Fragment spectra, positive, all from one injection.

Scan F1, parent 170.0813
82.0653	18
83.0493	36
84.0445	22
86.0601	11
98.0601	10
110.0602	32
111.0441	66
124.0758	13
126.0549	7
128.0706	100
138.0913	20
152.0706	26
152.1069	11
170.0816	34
Ion formula C8H12NO3+; adduct and structure open. Possibly formed in the source. Eluted at 63 s.
Peak assignments: 170.0816 precursor | 152.0706 C8H10NO2+ loss of H2O | 128.0706 C6H10NO2+ loss of C2H2O | 126.0549 C6H8NO2+ loss of C2H4O | 124.0758 C7H10NO+ loss of CH2O2 | 111.0441 C6H7O2+ loss of C2H5NO | 110.0602 C6H8NO+ loss of C2H4O2 | 98.0601 C5H8NO+ loss of C3H4O2 | 86.0601 C4H8NO+ loss of C4H4O2 | 84.0445 C4H6NO+ loss of C4H6O2 | 83.0493 C5H7O+ loss of C3H5NO2 | 82.0653 C5H8N+ loss of C3H4O3

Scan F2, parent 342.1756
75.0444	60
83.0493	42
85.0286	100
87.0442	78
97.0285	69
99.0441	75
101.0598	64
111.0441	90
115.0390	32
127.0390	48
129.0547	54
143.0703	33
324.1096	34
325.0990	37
C13H28NO9+; most likely C13H24O9 as [M+NH4]+. No structure assigned. Eluted at 64 s.
Peak assignments: 143.0703 C7H11O3+ loss of C6H17NO6 | 129.0547 C6H9O3+ | 127.0390 C6H7O3+ | 115.0390 C5H7O3+ | 111.0441 C6H7O2+ | 101.0598 C5H9O2+ | 99.0441 C5H7O2+ | 97.0285 C5H5O2+ | 87.0442 C4H7O2+ | 85.0286 C4H5O2+ | 83.0493 C5H7O+ | 75.0444 C3H7O2+

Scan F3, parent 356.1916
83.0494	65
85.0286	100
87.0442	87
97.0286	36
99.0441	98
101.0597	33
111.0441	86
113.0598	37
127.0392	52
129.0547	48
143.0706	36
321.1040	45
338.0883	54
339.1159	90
C14H30NO9+; most likely C14H26O9 as [M+NH4]+. No structure assigned. Eluted at 64 s.
Peak assignments: 143.0706 C7H11O3+ | 129.0547 C6H9O3+ | 127.0392 C6H7O3+ | 113.0598 C6H9O2+ | 111.0441 C6H7O2+ | 101.0597 C5H9O2+ | 99.0441 C5H7O2+ | 97.0286 C5H5O2+ | 87.0442 C4H7O2+ | 85.0286 C4H5O2+ | 83.0494 C5H7O+

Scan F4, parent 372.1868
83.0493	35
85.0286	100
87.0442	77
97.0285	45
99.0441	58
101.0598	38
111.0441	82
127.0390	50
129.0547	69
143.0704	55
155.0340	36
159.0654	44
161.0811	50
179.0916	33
C14H30NO10+; most likely C14H26O10 as [M+NH4]+. No structure assigned. Class: Organooxygen compounds. Eluted at 65 s.
Peak assignments: 179.0916 C7H15O5+ loss of C7H15NO5 | 161.0811 C7H13O4+ | 159.0654 C7H11O4+ | 155.0340 C7H7O4+ | 143.0704 C7H11O3+ | 129.0547 C6H9O3+ | 127.0390 C6H7O3+ | 111.0441 C6H7O2+ | 101.0598 C5H9O2+ | 99.0441 C5H7O2+ | 97.0285 C5H5O2+ | 87.0442 C4H7O2+ | 85.0286 C4H5O2+ | 83.0493 C5H7O+

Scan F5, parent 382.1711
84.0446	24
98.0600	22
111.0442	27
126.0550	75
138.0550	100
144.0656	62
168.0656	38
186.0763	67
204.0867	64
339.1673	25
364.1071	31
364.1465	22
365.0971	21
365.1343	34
C15H28NO10+; most likely C15H27NO10 as [M+H]+. No structure assigned. Eluted at 65 s.
Peak assignments: 204.0867 C8H14NO5+ loss of C7H14O5 | 186.0763 C8H12NO4+ loss of C7H16O6 | 168.0656 C8H10NO3+ | 144.0656 C6H10NO3+ | 138.0550 C7H8NO2+ | 126.0550 C6H8NO2+ | 111.0442 C6H7O2+ | 98.0600 C5H8NO+ | 84.0446 C4H6NO+

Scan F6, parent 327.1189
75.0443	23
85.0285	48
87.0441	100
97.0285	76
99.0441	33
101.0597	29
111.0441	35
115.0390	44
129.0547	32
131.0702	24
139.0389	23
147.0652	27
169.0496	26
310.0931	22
Best ion formula, uncertain: C14H19N2O7+. Eluted at 67 s.
Peak assignments: 310.0931 C14H16NO7+ loss of NH3 | 169.0496 C8H9O4+ loss of C6H10N2O3 | 147.0652 C6H11O4+ loss of C8H8N2O3 | 139.0389 C7H7O3+ loss of C7H12N2O4 | 131.0702 C6H11O3+ loss of C8H8N2O4 | 129.0547 C6H9O3+ loss of C8H10N2O4 | 115.0390 C5H7O3+ | 111.0441 C6H7O2+ | 101.0597 C5H9O2+ | 99.0441 C5H7O2+ | 97.0285 C5H5O2+ | 87.0441 C4H7O2+ | 85.0285 C4H5O2+ | 75.0443 C3H7O2+

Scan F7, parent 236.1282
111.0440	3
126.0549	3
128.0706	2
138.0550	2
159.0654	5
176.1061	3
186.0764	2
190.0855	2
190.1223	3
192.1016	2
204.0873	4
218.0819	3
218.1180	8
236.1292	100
Ion formula C13H18NO3+; adduct and structure open. Eluted at 69 s.
Peak assignments: 236.1292 precursor | 218.1180 C13H16NO2+ loss of H2O | 192.1016 C11H14NO2+ loss of C2H4O | 190.1223 C12H16NO+ loss of CH2O2 | 190.0855 C11H12NO2+ loss of C2H6O | 176.1061 C11H14NO+ loss of C2H4O2 | 138.0550 C7H8NO2+ loss of C6H10O | 128.0706 C6H10NO2+ loss of C7H8O | 126.0549 C6H8NO2+ loss of C7H10O | 111.0440 C6H7O2+ loss of C7H11NO

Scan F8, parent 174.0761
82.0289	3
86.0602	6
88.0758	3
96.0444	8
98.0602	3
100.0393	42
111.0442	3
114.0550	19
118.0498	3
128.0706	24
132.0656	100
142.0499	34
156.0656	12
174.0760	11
C7H12NO4+; most likely C7H11NO4 as [M+H]+. No structure assigned. Eluted at 69 s.
Peak assignments: 174.0760 precursor | 156.0656 C7H10NO3+ loss of H2O | 142.0499 C6H8NO3+ loss of CH4O | 132.0656 C5H10NO3+ loss of C2H2O | 128.0706 C6H10NO2+ loss of CH2O2 | 114.0550 C5H8NO2+ loss of C2H4O2 | 100.0393 C4H6NO2+ loss of C3H6O2 | 96.0444 C5H6NO+ loss of C2H6O3 | 86.0602 C4H8NO+ loss of C3H4O3

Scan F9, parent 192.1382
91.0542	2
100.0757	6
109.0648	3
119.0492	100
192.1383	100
Ion formula C12H18NO+; adduct and structure open. Eluted at 69 s.
Peak assignments: 192.1383 precursor | 119.0492 C8H7O+ loss of C4H11N | 100.0757 C5H10NO+ loss of C7H8

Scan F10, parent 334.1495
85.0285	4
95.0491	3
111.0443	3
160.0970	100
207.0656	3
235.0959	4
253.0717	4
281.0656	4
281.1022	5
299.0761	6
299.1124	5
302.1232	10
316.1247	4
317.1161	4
Best ion formula, uncertain: C14H24NO8+. Eluted at 71 s.
Peak assignments: 302.1232 C13H20NO7+ loss of CH4O | 299.1124 C14H19O7+ loss of H2O + NH3 | 281.1022 C14H17O6+ loss of 2 H2O + NH3 | 253.0717 C12H13O6+ loss of C2H11NO2 | 160.0970 C7H14NO3+ loss of C7H10O5

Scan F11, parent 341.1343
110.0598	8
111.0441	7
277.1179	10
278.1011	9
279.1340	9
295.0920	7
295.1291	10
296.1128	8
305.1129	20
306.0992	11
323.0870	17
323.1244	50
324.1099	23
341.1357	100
Ion formula C15H21N2O7+; adduct and structure open. Eluted at 71 s.
Peak assignments: 341.1357 precursor | 323.1244 C15H19N2O6+ loss of H2O | 305.1129 C15H17N2O5+ loss of 2 H2O | 296.1128 C14H18NO6+ loss of CH3NO | 295.1291 C14H19N2O5+ loss of CH2O2 | 295.0920 C13H15N2O6+ loss of C2H6O | 279.1340 C14H19N2O4+ loss of CH2O3 | 277.1179 C14H17N2O4+ loss of CH2O2 + H2O | 111.0441 C6H7O2+ | 110.0598 C6H8NO+

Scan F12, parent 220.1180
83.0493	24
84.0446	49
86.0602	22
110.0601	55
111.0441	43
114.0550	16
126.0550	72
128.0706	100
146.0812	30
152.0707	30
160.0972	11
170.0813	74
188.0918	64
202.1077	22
C9H18NO5+; most likely C9H17NO5 as [M+H]+. No structure assigned. Class: Organooxygen compounds. Eluted at 72 s.
Peak assignments: 202.1077 C9H16NO4+ loss of H2O | 188.0918 C8H14NO4+ loss of CH4O | 170.0813 C8H12NO3+ loss of CH6O2 | 160.0972 C7H14NO3+ loss of C2H4O2 | 152.0707 C8H10NO2+ loss of CH8O3 | 146.0812 C6H12NO3+ loss of C3H6O2 | 128.0706 C6H10NO2+ loss of C3H8O3 | 126.0550 C6H8NO2+ loss of C3H10O3 | 114.0550 C5H8NO2+ loss of C4H10O3 | 111.0441 C6H7O2+ loss of C3H11NO3 | 110.0601 C6H8NO+ loss of C3H10O4 | 86.0602 C4H8NO+ loss of C5H10O4 | 84.0446 C4H6NO+ loss of C5H12O4 | 83.0493 C5H7O+ loss of C4H11NO4

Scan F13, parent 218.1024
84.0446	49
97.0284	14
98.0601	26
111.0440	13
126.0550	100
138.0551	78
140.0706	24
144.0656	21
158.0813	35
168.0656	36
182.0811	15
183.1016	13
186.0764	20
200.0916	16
Ion formula C9H16NO5+; adduct and structure open. Eluted at 73 s.
Peak assignments: 200.0916 C9H14NO4+ loss of H2O | 186.0764 C8H12NO4+ loss of CH4O | 182.0811 C9H12NO3+ loss of 2 H2O | 168.0656 C8H10NO3+ loss of CH6O2 | 158.0813 C7H12NO3+ loss of C2H4O2 | 144.0656 C6H10NO3+ loss of C3H6O2 | 140.0706 C7H10NO2+ loss of C2H6O3 | 138.0551 C7H8NO2+ loss of C2H8O3 | 126.0550 C6H8NO2+ loss of C3H8O3 | 111.0440 C6H7O2+ loss of C3H9NO3 | 98.0601 C5H8NO+ loss of C4H8O4 | 97.0284 C5H5O2+ loss of C4H11NO3 | 84.0446 C4H6NO+ loss of C5H10O4

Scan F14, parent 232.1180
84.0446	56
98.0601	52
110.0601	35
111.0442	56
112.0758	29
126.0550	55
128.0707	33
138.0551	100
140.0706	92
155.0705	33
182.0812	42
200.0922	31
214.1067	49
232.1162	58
Ion formula C10H18NO5+; adduct and structure open. Eluted at 75 s.
Peak assignments: 232.1162 precursor | 214.1067 C10H16NO4+ loss of H2O | 200.0922 C9H14NO4+ loss of CH4O | 182.0812 C9H12NO3+ loss of CH6O2 | 155.0705 C8H11O3+ loss of C2H7NO2 | 140.0706 C7H10NO2+ loss of C3H8O3 | 138.0551 C7H8NO2+ loss of C3H10O3 | 128.0707 C6H10NO2+ loss of C4H8O3 | 126.0550 C6H8NO2+ loss of C4H10O3 | 112.0758 C6H10NO+ loss of C4H8O4 | 111.0442 C6H7O2+ loss of C4H11NO3 | 110.0601 C6H8NO+ loss of C4H10O4 | 98.0601 C5H8NO+ loss of C5H10O4 | 84.0446 C4H6NO+ loss of C6H12O4

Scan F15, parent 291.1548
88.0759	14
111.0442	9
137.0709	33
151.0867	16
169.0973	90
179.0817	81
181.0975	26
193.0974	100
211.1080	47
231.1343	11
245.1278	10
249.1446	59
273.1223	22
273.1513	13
C12H23N2O6+; most likely C12H22N2O6 as [M+H]+. No structure assigned. Eluted at 76 s.
Peak assignments: 249.1446 C10H21N2O5+ loss of C2H2O | 231.1343 C10H19N2O4+ loss of C2H4O2 | 211.1080 C10H15N2O3+ loss of C2H8O3 | 193.0974 C10H13N2O2+ loss of C2H10O4 | 181.0975 C9H13N2O2+ loss of C3H10O4 | 179.0817 C9H11N2O2+ loss of C3H12O4 | 169.0973 C8H13N2O2+ loss of C4H10O4 | 151.0867 C8H11N2O+ loss of C4H12O5 | 137.0709 C7H9N2O+ loss of C5H14O5 | 111.0442 C6H7O2+ loss of C6H16N2O4 | 88.0759 C4H10NO+

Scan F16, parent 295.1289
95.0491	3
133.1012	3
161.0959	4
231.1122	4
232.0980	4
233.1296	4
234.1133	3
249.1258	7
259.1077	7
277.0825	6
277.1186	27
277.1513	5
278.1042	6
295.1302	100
Ion formula C14H19N2O5+; adduct and structure open. Eluted at 77 s.
Peak assignments: 295.1302 precursor | 277.1186 C14H17N2O4+ loss of H2O | 259.1077 C14H15N2O3+ loss of 2 H2O | 234.1133 C13H16NO3+ loss of CH3NO2 | 231.1122 C13H15N2O2+ loss of CH2O2 + H2O | 161.0959 C11H13O+ loss of C3H6N2O4 | 133.1012 C10H13+ loss of C4H6N2O5 | 95.0491 C6H7O+

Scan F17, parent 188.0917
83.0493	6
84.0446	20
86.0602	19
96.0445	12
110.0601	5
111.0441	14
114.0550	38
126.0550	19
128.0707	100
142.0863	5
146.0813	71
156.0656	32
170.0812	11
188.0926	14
Ion formula C8H14NO4+; adduct and structure open. Eluted at 78 s.
Peak assignments: 188.0926 precursor | 170.0812 C8H12NO3+ loss of H2O | 156.0656 C7H10NO3+ loss of CH4O | 146.0813 C6H12NO3+ loss of C2H2O | 142.0863 C7H12NO2+ loss of CH2O2 | 128.0707 C6H10NO2+ loss of C2H4O2 | 126.0550 C6H8NO2+ loss of C2H6O2 | 114.0550 C5H8NO2+ loss of C3H6O2 | 111.0441 C6H7O2+ loss of C2H7NO2 | 110.0601 C6H8NO+ loss of C2H6O3 | 96.0445 C5H6NO+ loss of C3H8O3 | 86.0602 C4H8NO+ loss of C4H6O3 | 84.0446 C4H6NO+ loss of C4H8O3 | 83.0493 C5H7O+ loss of C3H7NO3

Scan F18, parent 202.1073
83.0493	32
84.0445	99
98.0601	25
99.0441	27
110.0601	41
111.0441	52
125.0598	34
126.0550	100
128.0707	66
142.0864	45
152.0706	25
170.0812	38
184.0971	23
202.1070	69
Ion formula C9H16NO4+; adduct and structure open. Eluted at 78 s.
Peak assignments: 202.1070 precursor | 184.0971 C9H14NO3+ loss of H2O | 170.0812 C8H12NO3+ loss of CH4O | 152.0706 C8H10NO2+ loss of CH6O2 | 142.0864 C7H12NO2+ loss of C2H4O2 | 128.0707 C6H10NO2+ loss of C3H6O2 | 126.0550 C6H8NO2+ loss of C3H8O2 | 125.0598 C7H9O2+ loss of C2H7NO2 | 111.0441 C6H7O2+ loss of C3H9NO2 | 110.0601 C6H8NO+ loss of C3H8O3 | 99.0441 C5H7O2+ loss of C4H9NO2 | 98.0601 C5H8NO+ loss of C4H8O3 | 84.0445 C4H6NO+ loss of C5H10O3 | 83.0493 C5H7O+ loss of C4H9NO3

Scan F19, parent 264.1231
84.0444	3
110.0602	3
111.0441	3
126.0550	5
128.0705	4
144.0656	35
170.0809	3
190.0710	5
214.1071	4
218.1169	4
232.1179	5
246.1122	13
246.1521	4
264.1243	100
Ion formula C14H18NO4+; adduct and structure open. Eluted at 79 s.
Peak assignments: 264.1243 precursor | 246.1122 C14H16NO3+ loss of H2O | 218.1169 C13H16NO2+ loss of CH2O2 | 214.1071 C10H16NO4+ loss of C4H2 | 170.0809 C8H12NO3+ loss of C6H6O | 144.0656 C6H10NO3+ loss of C8H8O | 128.0705 C6H10NO2+ loss of C8H8O2 | 126.0550 C6H8NO2+ loss of C8H10O2 | 111.0441 C6H7O2+ loss of C8H11NO2 | 110.0602 C6H8NO+ loss of C8H10O3 | 84.0444 C4H6NO+ loss of C10H12O3

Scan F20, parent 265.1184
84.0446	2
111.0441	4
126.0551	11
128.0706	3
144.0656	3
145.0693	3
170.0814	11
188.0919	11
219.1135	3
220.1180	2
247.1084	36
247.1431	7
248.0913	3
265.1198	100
Ion formula C13H17N2O4+; adduct and structure open. Eluted at 80 s.
Peak assignments: 265.1198 precursor | 248.0913 C13H14NO4+ loss of NH3 | 247.1084 C13H15N2O3+ loss of H2O | 219.1135 C12H15N2O2+ loss of CH2O2 | 188.0919 C8H14NO4+ loss of C5H3N | 170.0814 C8H12NO3+ loss of C5H5NO | 144.0656 C6H10NO3+ loss of C7H7NO | 128.0706 C6H10NO2+ loss of C7H7NO2 | 126.0551 C6H8NO2+ loss of C7H9NO2 | 111.0441 C6H7O2+ loss of C7H10N2O2 | 84.0446 C4H6NO+ loss of C9H11NO3

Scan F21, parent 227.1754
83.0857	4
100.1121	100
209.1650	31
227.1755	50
Ion formula C12H23N2O2+; adduct and structure open. Eluted at 80 s.
Peak assignments: 227.1755 precursor | 209.1650 C12H21N2O+ loss of H2O | 100.1121 C6H14N+ loss of C6H9NO2 | 83.0857 C6H11+ loss of C6H12N2O2

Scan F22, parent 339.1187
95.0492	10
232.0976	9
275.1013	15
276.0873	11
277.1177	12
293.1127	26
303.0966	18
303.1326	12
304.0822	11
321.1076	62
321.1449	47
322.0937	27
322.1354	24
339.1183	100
Ion formula C15H19N2O7+; adduct and structure open. Eluted at 82 s.
Peak assignments: 339.1183 precursor | 321.1076 C15H17N2O6+ loss of H2O | 304.0822 C15H14NO6+ loss of H2O + NH3 | 293.1127 C14H17N2O5+ loss of CH2O2 | 277.1177 C14H17N2O4+ loss of CH2O3 | 276.0873 C14H14NO5+ loss of CH5NO2 | 232.0976 C13H14NO3+ loss of C2H5NO4 | 95.0492 C6H7O+

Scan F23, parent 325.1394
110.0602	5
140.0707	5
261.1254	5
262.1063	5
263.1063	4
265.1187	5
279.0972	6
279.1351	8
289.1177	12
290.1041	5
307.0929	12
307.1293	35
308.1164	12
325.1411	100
Ion formula C15H21N2O6+; adduct and structure open. Eluted at 85 s.
Peak assignments: 325.1411 precursor | 307.1293 C15H19N2O5+ loss of H2O | 289.1177 C15H17N2O4+ loss of 2 H2O | 279.1351 C14H19N2O4+ loss of CH2O2 | 279.0972 C13H15N2O5+ loss of C2H6O | 265.1187 C13H17N2O4+ loss of C2H4O2 | 140.0707 C7H10NO2+ loss of C8H11NO4 | 110.0602 C6H8NO+

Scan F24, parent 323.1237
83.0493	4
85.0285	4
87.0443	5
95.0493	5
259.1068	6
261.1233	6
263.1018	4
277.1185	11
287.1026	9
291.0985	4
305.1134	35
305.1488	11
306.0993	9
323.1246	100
Ion formula C15H19N2O6+; adduct and structure open. Eluted at 85 s.
Peak assignments: 323.1246 precursor | 305.1134 C15H17N2O5+ loss of H2O | 291.0985 C14H15N2O5+ loss of CH4O | 287.1026 C15H15N2O4+ loss of 2 H2O | 277.1185 C14H17N2O4+ loss of CH2O2 | 263.1018 C13H15N2O4+ loss of C2H4O2 | 261.1233 C14H17N2O3+ loss of CH2O3 | 95.0493 C6H7O+ | 87.0443 C4H7O2+ | 85.0285 C4H5O2+ | 83.0493 C5H7O+

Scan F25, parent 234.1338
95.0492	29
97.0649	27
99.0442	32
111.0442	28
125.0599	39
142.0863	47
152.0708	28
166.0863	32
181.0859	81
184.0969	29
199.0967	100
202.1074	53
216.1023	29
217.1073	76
Ion formula C10H20NO5+; adduct and structure open. Eluted at 87 s.
Peak assignments: 217.1073 C10H17O5+ loss of NH3 | 202.1074 C9H16NO4+ loss of CH4O | 199.0967 C10H15O4+ loss of H2O + NH3 | 184.0969 C9H14NO3+ loss of CH6O2 | 181.0859 C10H13O3+ loss of 2 H2O + NH3 | 166.0863 C9H12NO2+ loss of CH8O3 | 152.0708 C8H10NO2+ loss of C2H10O3 | 142.0863 C7H12NO2+ loss of C3H8O3 | 125.0599 C7H9O2+ loss of C3H11NO3 | 111.0442 C6H7O2+ loss of C4H13NO3 | 99.0442 C5H7O2+ loss of C5H13NO3 | 97.0649 C6H9O+ loss of C4H11NO4 | 95.0492 C6H7O+ loss of C4H13NO4

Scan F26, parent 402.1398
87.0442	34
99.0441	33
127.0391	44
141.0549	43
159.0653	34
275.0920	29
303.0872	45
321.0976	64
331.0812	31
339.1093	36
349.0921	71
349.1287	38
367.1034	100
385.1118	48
C17H24NO10+; most likely C17H20O10 as [M+NH4]+. No structure assigned. Eluted at 90 s.
Peak assignments: 367.1034 C17H19O9+ loss of H2O + NH3 | 349.0921 C17H17O8+ loss of 2 H2O + NH3 | 331.0812 C17H15O7+ loss of H9NO3 | 321.0976 C16H17O7+ loss of CH7NO3 | 303.0872 C16H15O6+ loss of CH9NO4 | 275.0920 C15H15O5+ loss of C2H9NO5 | 159.0653 C7H11O4+ | 141.0549 C7H9O3+ | 127.0391 C6H7O3+ | 99.0441 C5H7O2+ | 87.0442 C4H7O2+

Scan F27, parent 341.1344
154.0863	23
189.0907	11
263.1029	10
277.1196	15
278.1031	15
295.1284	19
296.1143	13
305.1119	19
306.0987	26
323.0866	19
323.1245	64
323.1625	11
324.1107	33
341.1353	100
Ion formula C15H21N2O7+; adduct and structure open. Eluted at 93 s.
Peak assignments: 341.1353 precursor | 323.1245 C15H19N2O6+ loss of H2O | 295.1284 C14H19N2O5+ loss of CH2O2 | 278.1031 C14H16NO5+ loss of CH5NO2 | 263.1029 C13H15N2O4+ loss of C2H6O3 | 189.0907 C12H13O2+ loss of C3H8N2O5 | 154.0863 C8H12NO2+ loss of C7H9NO5

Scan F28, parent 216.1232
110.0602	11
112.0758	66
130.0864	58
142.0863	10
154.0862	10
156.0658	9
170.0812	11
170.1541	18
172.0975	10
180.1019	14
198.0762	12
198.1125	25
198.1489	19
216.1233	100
C10H18NO4+; most likely C10H17NO4 as [M+H]+. No structure assigned. Eluted at 97 s.
Peak assignments: 216.1233 precursor | 198.1125 C10H16NO3+ loss of H2O | 180.1019 C10H14NO2+ loss of 2 H2O | 172.0975 C8H14NO3+ loss of C2H4O | 170.0812 C8H12NO3+ loss of C2H6O | 156.0658 C7H10NO3+ loss of C3H8O | 154.0862 C8H12NO2+ loss of C2H6O2 | 142.0863 C7H12NO2+ loss of C3H6O2 | 130.0864 C6H12NO2+ loss of C4H6O2 | 112.0758 C6H10NO+ loss of C4H8O3 | 110.0602 C6H8NO+ loss of C4H10O3

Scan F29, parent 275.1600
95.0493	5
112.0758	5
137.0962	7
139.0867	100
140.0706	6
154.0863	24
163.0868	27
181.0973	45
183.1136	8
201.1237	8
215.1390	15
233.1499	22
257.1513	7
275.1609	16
Ion formula C12H23N2O5+; adduct and structure open. Eluted at 97 s.
Peak assignments: 275.1609 precursor | 233.1499 C10H21N2O4+ loss of C2H2O | 215.1390 C10H19N2O3+ loss of C2H4O2 | 201.1237 C9H17N2O3+ loss of C3H6O2 | 183.1136 C9H15N2O2+ loss of C3H8O3 | 181.0973 C9H13N2O2+ loss of C3H10O3 | 163.0868 C9H11N2O+ loss of C3H12O4 | 154.0863 C8H12NO2+ loss of C4H11NO3 | 140.0706 C7H10NO2+ loss of C5H13NO3 | 139.0867 C7H11N2O+ loss of C5H12O4 | 137.0962 C9H13O+ loss of C3H10N2O4 | 112.0758 C6H10NO+ loss of C6H13NO4 | 95.0493 C6H7O+ loss of C6H16N2O4

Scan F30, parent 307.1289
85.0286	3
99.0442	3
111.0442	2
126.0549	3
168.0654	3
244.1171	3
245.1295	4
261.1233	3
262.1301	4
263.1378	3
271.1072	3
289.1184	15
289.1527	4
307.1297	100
Ion formula C15H19N2O5+; adduct and structure open. Eluted at 98 s.
Peak assignments: 307.1297 precursor | 289.1184 C15H17N2O4+ loss of H2O | 271.1072 C15H15N2O3+ loss of 2 H2O | 261.1233 C14H17N2O3+ loss of CH2O2 | 245.1295 C14H17N2O2+ loss of CH2O3 | 168.0654 C8H10NO3+ loss of C7H9NO2 | 126.0549 C6H8NO2+ loss of C9H11NO3 | 111.0442 C6H7O2+ loss of C9H12N2O3 | 99.0442 C5H7O2+ | 85.0286 C4H5O2+

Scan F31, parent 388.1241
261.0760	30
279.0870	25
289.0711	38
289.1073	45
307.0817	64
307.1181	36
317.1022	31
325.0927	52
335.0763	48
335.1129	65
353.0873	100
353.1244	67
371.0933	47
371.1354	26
C16H22NO10+; most likely C16H18O10 as [M+NH4]+. No structure assigned. Eluted at 99 s.
Peak assignments: 353.0873 C16H17O9+ loss of H2O + NH3 | 335.0763 C16H15O8+ loss of 2 H2O + NH3 | 325.0927 C15H17O8+ loss of CH5NO2 | 307.0817 C15H15O7+ loss of CH7NO3 | 289.0711 C15H13O6+ loss of CH9NO4 | 279.0870 C14H15O6+ loss of C2H7NO4 | 261.0760 C14H13O5+ loss of C2H9NO5

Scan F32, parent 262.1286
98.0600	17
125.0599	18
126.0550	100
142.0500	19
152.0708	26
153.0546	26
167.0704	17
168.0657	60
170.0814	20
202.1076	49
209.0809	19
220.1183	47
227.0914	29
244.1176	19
Ion formula C11H20NO6+; adduct and structure open. Eluted at 100 s.
Peak assignments: 244.1176 C11H18NO5+ loss of H2O | 227.0914 C11H15O5+ loss of H2O + NH3 | 220.1183 C9H18NO5+ loss of C2H2O | 209.0809 C11H13O4+ loss of 2 H2O + NH3 | 202.1076 C9H16NO4+ loss of C2H4O2 | 170.0814 C8H12NO3+ loss of C3H8O3 | 168.0657 C8H10NO3+ loss of C3H10O3 | 167.0704 C9H11O3+ loss of C2H9NO3 | 153.0546 C8H9O3+ loss of C3H11NO3 | 152.0708 C8H10NO2+ loss of C3H10O4 | 142.0500 C6H8NO3+ loss of C5H12O3 | 126.0550 C6H8NO2+ loss of C5H12O4 | 125.0599 C7H9O2+ loss of C4H11NO4 | 98.0600 C5H8NO+ loss of C6H12O5

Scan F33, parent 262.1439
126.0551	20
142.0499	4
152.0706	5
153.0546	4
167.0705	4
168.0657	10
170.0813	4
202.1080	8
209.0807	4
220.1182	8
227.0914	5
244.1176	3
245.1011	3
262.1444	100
Ion formula C15H20NO3+; adduct and structure open. Eluted at 100 s.
Peak assignments: 262.1444 precursor | 170.0813 C8H12NO3+ loss of C7H8 | 168.0657 C8H10NO3+ loss of C7H10 | 167.0705 C9H11O3+ loss of C6H9N | 153.0546 C8H9O3+ loss of C7H11N | 152.0706 C8H10NO2+ loss of C7H10O | 142.0499 C6H8NO3+ loss of C9H12 | 126.0551 C6H8NO2+ loss of C9H12O

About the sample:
Source given for the study: environmental samples
Mass spectrometer: Q Exactive
Study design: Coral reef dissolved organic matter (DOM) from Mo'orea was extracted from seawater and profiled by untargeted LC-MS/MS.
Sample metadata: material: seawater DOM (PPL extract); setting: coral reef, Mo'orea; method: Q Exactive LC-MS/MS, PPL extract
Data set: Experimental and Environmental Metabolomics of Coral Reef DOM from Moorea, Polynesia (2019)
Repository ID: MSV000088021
